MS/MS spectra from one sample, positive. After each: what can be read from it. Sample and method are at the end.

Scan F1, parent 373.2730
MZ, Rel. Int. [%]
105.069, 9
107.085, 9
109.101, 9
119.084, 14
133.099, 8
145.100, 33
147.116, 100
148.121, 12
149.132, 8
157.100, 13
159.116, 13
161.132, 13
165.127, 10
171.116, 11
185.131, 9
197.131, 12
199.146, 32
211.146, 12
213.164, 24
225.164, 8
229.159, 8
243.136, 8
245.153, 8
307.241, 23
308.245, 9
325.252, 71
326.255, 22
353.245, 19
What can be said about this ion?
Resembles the [M+H-H2O]+ spectrum of 3-alpha-7-beta-12-keto (CC(CCC(=O)O)C1CCC2C3C(O)CC4CC(O)CCC4(C)C3CC(=O)C12C, m/z 389.2686); the precursor differs by -O. Ion formula C24H37O3+. Treat the relationship as a lead only. It comes off at 5.6 min.
Fragment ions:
  325.252: C23H33O+ (loss of CH4O2)
  307.241: C23H31+ (loss of CH6O3)
  245.153: C16H21O2+
  243.136: C16H19O2+
  229.159: C16H21O+
  211.146: C16H19+
  197.131: C15H17+
  185.131: C14H17+
  171.116: C13H15+
  161.132: C12H17+
  159.116: C12H15+
  157.100: C12H13+
  149.132: C11H17+
  147.116: C11H15+
  145.100: C11H13+
  107.085: C8H11+
  105.069: C8H9+

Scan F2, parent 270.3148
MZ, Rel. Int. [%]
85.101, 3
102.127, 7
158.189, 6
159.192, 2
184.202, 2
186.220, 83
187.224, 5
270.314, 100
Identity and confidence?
Ion formula C18H40N+; adduct and structure open. Class: Organonitrogen compounds. Estimated probability 1.00. It comes off at 5.8 min.
Fragment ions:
  270.314: precursor
  186.220: C12H28N+ (loss of C6H12)
  158.189: C10H24N+
  102.127: C6H16N+

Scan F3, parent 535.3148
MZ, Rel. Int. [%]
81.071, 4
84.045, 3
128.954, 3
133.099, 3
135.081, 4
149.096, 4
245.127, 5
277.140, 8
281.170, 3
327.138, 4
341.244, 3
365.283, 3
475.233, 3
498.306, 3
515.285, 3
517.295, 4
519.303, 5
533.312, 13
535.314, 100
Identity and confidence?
Unknown. It comes off at 5.8 min.

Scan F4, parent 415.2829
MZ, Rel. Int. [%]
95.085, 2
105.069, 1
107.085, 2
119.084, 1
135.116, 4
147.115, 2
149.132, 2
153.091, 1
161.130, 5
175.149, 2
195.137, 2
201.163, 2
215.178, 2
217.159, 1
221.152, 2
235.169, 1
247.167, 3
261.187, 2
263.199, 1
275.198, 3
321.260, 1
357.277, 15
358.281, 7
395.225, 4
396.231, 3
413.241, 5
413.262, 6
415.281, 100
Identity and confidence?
Ion formula C24H40NaO4+; adduct and structure open. Class: Steroids and steroid derivatives. Estimated probability 1.00. It comes off at 5.9 min.
Fragment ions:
  415.281: precursor
  357.277: C24H37O2+ (loss of H3NaO2)
  275.198: C18H27O2+
  263.199: C17H27O2+
  247.167: C16H23O2+
  235.169: C15H23O2+
  221.152: C14H21O2+
  215.178: C16H23+
  201.163: C15H21+
  195.137: C12H19O2+
  153.091: C9H13O2+
  149.132: C11H17+
  147.115: C11H15+
  135.116: C10H15+
  119.084: C9H11+
  107.085: C8H11+
  105.069: C8H9+
  95.085: C7H11+

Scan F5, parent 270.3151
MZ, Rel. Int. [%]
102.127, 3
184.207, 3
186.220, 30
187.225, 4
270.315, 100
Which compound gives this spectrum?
Ion formula C18H40N+; adduct and structure open. Class: Organonitrogen compounds. Estimated probability 1.00. It comes off at 6.0 min.
Fragment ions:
  270.315: precursor
  186.220: C12H28N+ (loss of C6H12)
  102.127: C6H16N+

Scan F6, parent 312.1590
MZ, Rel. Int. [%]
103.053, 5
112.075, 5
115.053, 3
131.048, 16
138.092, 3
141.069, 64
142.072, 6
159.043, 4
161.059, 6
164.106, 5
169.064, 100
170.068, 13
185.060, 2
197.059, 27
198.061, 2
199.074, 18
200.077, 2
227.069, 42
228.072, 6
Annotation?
Ion formula C19H22NO3+; adduct and structure open. Class: Benzodioxoles. Estimated probability 1.00. It comes off at 6.0 min.
Fragment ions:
  227.069: C14H11O3+ (loss of C5H11N)
  199.074: C13H11O2+
  197.059: C13H9O2+
  169.064: C12H9O+
  164.106: C10H14NO+
  161.059: C10H9O2+
  141.069: C11H9+
  131.048: C9H7O+
  112.075: C6H10NO+
  103.053: C8H7+

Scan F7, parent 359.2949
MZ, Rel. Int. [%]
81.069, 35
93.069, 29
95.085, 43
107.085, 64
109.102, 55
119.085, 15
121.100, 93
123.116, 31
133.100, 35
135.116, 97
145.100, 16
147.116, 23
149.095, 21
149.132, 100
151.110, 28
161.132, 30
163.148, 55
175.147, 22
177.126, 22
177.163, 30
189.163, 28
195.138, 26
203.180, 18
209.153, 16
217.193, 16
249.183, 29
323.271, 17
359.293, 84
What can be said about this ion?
Neutral formula C24H40O3 ([M+H-H2O]+); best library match Lithocholic acid, SMILES CC(CCC(=O)O)C1CCC2C3CCC4CC(O)CCC4(C)C3CCC12C. (Steroids and steroid derivatives). It comes off at 6.8 min.
Fragment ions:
  359.293: precursor
  323.271: C24H35+ (loss of 2 H2O)
  249.183: C16H25O2+
  217.193: C16H25+
  209.153: C13H21O2+
  195.138: C12H19O2+
  189.163: C14H21+
  177.163: C13H21+
  177.126: C12H17O+
  175.147: C13H19+
  163.148: C12H19+
  161.132: C12H17+
  149.132: C11H17+
  149.095: C10H13O+
  147.116: C11H15+
  145.100: C11H13+
  135.116: C10H15+
  133.100: C10H13+
  123.116: C9H15+
  121.100: C9H13+
  119.085: C9H11+
  107.085: C8H11+
  95.085: C7H11+
  93.069: C7H9+
  81.069: C6H9+

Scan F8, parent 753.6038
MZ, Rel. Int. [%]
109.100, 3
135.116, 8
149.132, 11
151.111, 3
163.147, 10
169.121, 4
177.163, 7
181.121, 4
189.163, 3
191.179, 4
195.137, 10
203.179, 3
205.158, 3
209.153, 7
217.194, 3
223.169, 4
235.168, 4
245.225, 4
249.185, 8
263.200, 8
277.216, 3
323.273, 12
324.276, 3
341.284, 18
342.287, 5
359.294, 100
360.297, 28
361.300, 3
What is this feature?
Ion formula C48H81O6+; adduct and structure open. Class: Steroids and steroid derivatives. Estimated probability 1.00. It comes off at 6.8 min.
Fragment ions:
  359.294: C24H39O2+
  341.284: C24H37O+
  323.273: C24H35+
  263.200: C17H27O2+
  249.185: C16H25O2+
  245.225: C18H29+
  209.153: C13H21O2+
  195.137: C12H19O2+
  181.121: C11H17O2+
  177.163: C13H21+
  163.147: C12H19+
  149.132: C11H17+
  135.116: C10H15+

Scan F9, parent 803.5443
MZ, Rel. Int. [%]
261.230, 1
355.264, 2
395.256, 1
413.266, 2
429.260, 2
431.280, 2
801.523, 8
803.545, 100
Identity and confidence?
Unknown. It comes off at 7.7 min.

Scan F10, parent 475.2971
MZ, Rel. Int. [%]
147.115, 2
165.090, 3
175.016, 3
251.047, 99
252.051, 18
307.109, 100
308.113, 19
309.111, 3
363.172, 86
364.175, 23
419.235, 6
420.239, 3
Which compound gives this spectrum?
C28H44O4P+; most likely C28H43O4P as [M+H]+. No structure assigned. Class: Organic phosphoric acids and derivatives. Estimated probability 0.90. It comes off at 7.8 min.
Candidates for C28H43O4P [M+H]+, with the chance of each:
  bis(2,4-ditert-butylphenyl) hydrogen phosphate, CC(C)(C)c1ccc(OP(=O)(O)Oc2ccc(C(C)(C)C)cc2C(C)(C)C)c(C(C)(C)C)c1: 0.30
  bis(2,6-ditert-butylphenyl) hydrogen phosphate, CC(C)(C)c1cccc(C(C)(C)C)c1OP(=O)(O)Oc1c(C(C)(C)C)cccc1C(C)(C)C: 0.07
  CC(C)(C)CC(C)(C)c1ccc(OP(=O)(O)Oc2ccc(C(C)(C)CC(C)(C)C)cc2)cc1: 0.04
  bis(3,5-ditert-butylphenyl) hydrogen phosphate, CC(C)(C)c1cc(OP(=O)(O)Oc2cc(C(C)(C)C)cc(C(C)(C)C)c2)cc(C(C)(C)C)c1: 0.03
  not listed: 0.56
Fragment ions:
  363.172: C20H28O4P+
  307.109: C16H20O4P+

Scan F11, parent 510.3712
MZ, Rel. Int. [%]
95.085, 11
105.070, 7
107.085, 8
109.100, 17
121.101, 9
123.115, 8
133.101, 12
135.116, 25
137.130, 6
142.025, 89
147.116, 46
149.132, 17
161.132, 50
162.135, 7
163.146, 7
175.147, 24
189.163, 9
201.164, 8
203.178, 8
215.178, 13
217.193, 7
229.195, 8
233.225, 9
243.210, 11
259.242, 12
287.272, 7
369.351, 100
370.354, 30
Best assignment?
C29H53NO4P+; most likely C29H52NO4P as [M+H]+. No structure assigned. Class: Steroids and steroid derivatives. Estimated probability 0.74. It comes off at 7.9 min.
Candidates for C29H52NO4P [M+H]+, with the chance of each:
  CC(C)CCCC(C)C1CCC2C3CC=C4CC(OP(=O)(O)OCCN)CCC4(C)C3CCC12C: 0.22
  CC(C)CCCC(C)C1CCC2C3CC=C4CC(NCCOP(=O)(O)O)CCC4(C)C3CCC12C (in silico): 0.04
  not listed: 0.74
Fragment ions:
  369.351: C27H45+
  287.272: C21H35+
  243.210: C18H27+
  233.225: C17H29+
  229.195: C17H25+
  217.193: C16H25+
  215.178: C16H23+
  203.178: C15H23+
  189.163: C14H21+
  175.147: C13H19+
  163.146: C12H19+
  161.132: C12H17+
  149.132: C11H17+
  147.116: C11H15+
  142.025: C2H9NO4P+
  135.116: C10H15+
  133.101: C10H13+
  121.101: C9H13+
  109.100: C8H13+
  107.085: C8H11+
  105.070: C8H9+
  95.085: C7H11+

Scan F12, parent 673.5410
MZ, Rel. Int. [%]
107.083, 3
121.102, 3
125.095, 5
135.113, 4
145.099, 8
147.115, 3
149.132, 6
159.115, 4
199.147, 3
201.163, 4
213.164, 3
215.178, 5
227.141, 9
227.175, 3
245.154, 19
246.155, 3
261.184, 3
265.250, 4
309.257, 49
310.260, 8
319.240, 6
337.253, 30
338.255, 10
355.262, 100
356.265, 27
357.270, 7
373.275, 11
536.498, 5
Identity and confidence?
C42H73O6+; most likely C42H72O6 as [M+H]+. No structure assigned. Class: Steroids and steroid derivatives. Estimated probability 0.96. It comes off at 9.3 min.
Candidates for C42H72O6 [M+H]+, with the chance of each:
  CCCCCCC(O)CCCCCCCCCCC(=O)OC1CCC2(C)C(CCC3C2CC(=O)C2(C)C(C(C)CCC(=O)O)CCC32)C1 (in silico): 0.09
  CCCCCCCCC=CCCCCCCCC(=O)OC1CCC2(C)C(C1)CC(O)C1C2CC(O)C2(C)C(C(C)CCC(=O)O)CCC12: 0.07
  not listed: 0.84
Fragment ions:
  355.262: C24H35O2+
  337.253: C24H33O+
  319.240: C24H31+
  309.257: C23H33+
  265.250: C18H33O+
  227.141: C16H19O+
  215.178: C16H23+
  201.163: C15H21+
  149.132: C11H17+
  125.095: C8H13O+

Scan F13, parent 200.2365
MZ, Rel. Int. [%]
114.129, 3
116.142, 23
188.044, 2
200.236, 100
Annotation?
Ion formula C13H30N+; adduct and structure open. Class: Organonitrogen compounds. Estimated probability 0.91. It comes off at 9.9 min.
Fragment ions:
  200.236: precursor
  116.142: C7H18N+ (loss of C6H12)

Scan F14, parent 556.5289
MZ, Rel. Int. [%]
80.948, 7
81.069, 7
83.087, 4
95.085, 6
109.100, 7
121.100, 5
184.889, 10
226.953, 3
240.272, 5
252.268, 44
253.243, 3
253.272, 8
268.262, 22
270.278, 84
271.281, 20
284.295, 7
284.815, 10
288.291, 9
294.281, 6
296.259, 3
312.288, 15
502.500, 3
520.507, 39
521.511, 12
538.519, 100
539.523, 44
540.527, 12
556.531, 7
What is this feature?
C34H70NO4+; most likely C34H69NO4 as [M+H]+. No structure assigned. Class: Sphingolipids. Estimated probability 0.99. It comes off at 10.0 min.
Fragment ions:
  556.531: precursor
  538.519: C34H68NO3+ (loss of H2O)
  520.507: C34H66NO2+ (loss of 2 H2O)
  312.288: C19H38NO2+
  270.278: C17H36NO+
  268.262: C17H34NO+
  252.268: C17H34N+
  121.100: C9H13+
  109.100: C8H13+
  95.085: C7H11+
  81.069: C6H9+

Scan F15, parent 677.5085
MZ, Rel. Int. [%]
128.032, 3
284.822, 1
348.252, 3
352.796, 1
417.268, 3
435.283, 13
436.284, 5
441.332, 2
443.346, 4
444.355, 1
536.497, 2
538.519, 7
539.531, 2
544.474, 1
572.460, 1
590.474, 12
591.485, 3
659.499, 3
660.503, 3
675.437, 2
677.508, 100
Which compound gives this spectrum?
C37H70N2NaO7+; most likely C37H70N2O7 as [M+Na]+. No structure assigned. Class: Carboxylic acids and derivatives. Estimated probability 0.95. It comes off at 10.0 min.
Candidates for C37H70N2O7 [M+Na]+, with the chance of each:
  CC(C)CCCCCCCCCCCC(=O)OC(CCCCCCCCCCCC(C)C)CC(=O)NCC(=O)NC(CO)C(=O)O: 0.48
  NAGlySer 15:0/17:0, CCCCCCCCCCCCCCC(=O)OC(CCCCCCCC)CCCCCCCC(=O)NCC(=O)NC(CO)C(=O)O: 0.07
  CCCC(C)CCCCCCCCCC(CC(=O)NCC(=O)NC(CO)C(=O)O)OC(=O)CCCCCCCCCCCC(C)C: 0.05
  not listed: 0.40
Fragment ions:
  677.508: precursor
  660.503: C37H69N2NaO6+•
  572.460: C34H63NNaO4+
  538.519: C34H68NO3+
  536.497: C32H67NNaO3+
  435.283: C22H40N2NaO5+
  348.252: C21H34NO3+

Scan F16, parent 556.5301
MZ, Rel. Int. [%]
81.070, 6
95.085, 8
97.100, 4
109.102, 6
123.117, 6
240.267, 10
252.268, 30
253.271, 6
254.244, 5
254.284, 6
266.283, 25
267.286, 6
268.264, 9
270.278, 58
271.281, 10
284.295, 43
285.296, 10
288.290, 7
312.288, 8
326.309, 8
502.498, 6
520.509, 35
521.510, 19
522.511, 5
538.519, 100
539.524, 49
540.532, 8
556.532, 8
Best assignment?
C34H70NO4+; most likely C34H69NO4 as [M+H]+. No structure assigned. Class: Sphingolipids. Estimated probability 0.97. It comes off at 10.1 min.
Fragment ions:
  556.532: precursor
  538.519: C34H68NO3+ (loss of H2O)
  312.288: C19H38NO2+
  284.295: C18H38NO+
  270.278: C17H36NO+
  268.264: C17H34NO+
  266.283: C18H36N+
  254.284: C17H36N+
  252.268: C17H34N+
  240.267: C16H34N+
  123.117: C9H15+
  97.100: C7H13+
  95.085: C7H11+
  81.070: C6H9+

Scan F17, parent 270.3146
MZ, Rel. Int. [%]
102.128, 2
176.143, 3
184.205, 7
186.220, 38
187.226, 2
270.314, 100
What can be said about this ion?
Ion formula C18H40N+; adduct and structure open. Class: Organonitrogen compounds. Estimated probability 1.00. It comes off at 10.7 min.
Fragment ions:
  270.314: precursor
  186.220: C12H28N+ (loss of C6H12)
  184.205: C12H26N+ (loss of C6H14)
  102.128: C6H16N+

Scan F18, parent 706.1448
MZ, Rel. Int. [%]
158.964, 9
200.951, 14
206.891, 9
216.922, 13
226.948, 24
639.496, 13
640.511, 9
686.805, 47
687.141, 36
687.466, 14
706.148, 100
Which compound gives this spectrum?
No annotation. It comes off at 10.8 min.

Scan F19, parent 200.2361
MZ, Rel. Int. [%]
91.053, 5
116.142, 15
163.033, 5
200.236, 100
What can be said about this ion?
Ion formula C13H30N+; adduct and structure open. Class: Organonitrogen compounds. Estimated probability 1.00. It comes off at 11.0 min.
Fragment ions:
  200.236: precursor
  116.142: C7H18N+ (loss of C6H12)

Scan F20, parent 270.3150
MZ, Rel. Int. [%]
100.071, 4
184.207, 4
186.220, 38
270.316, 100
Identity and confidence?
Ion formula C18H40N+; adduct and structure open. Class: Organonitrogen compounds. Estimated probability 0.99. It comes off at 11.2 min.
Fragment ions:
  270.316: precursor
  186.220: C12H28N+ (loss of C6H12)

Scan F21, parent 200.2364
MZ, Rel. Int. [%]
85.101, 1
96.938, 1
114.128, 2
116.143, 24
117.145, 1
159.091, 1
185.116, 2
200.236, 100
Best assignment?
Ion formula C13H30N+; adduct and structure open. Class: Organonitrogen compounds. Estimated probability 1.00. It comes off at 12.1 min.
Fragment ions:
  200.236: precursor
  116.143: C7H18N+ (loss of C6H12)
  114.128: C7H16N+ (loss of C6H14)
  85.101: C6H13+

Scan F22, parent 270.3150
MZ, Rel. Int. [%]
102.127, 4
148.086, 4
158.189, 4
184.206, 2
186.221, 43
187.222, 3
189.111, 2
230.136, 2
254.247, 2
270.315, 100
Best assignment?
Ion formula C18H40N+; adduct and structure open. Class: Organonitrogen compounds. Estimated probability 1.00. It comes off at 12.1 min.
Fragment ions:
  270.315: precursor
  186.221: C12H28N+ (loss of C6H12)
  158.189: C10H24N+
  102.127: C6H16N+

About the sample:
Source: Homo sapiens
Mass spectrometer: maXis
Preparation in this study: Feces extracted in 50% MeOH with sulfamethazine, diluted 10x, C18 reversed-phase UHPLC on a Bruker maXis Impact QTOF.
Sample: extract: 50% methanol; method: C18 RP-UHPLC, Bruker maXis Impact; treatment: no buffer; material: feces; clinical group: HIV infection with opioid and methamphetamine addiction
Title: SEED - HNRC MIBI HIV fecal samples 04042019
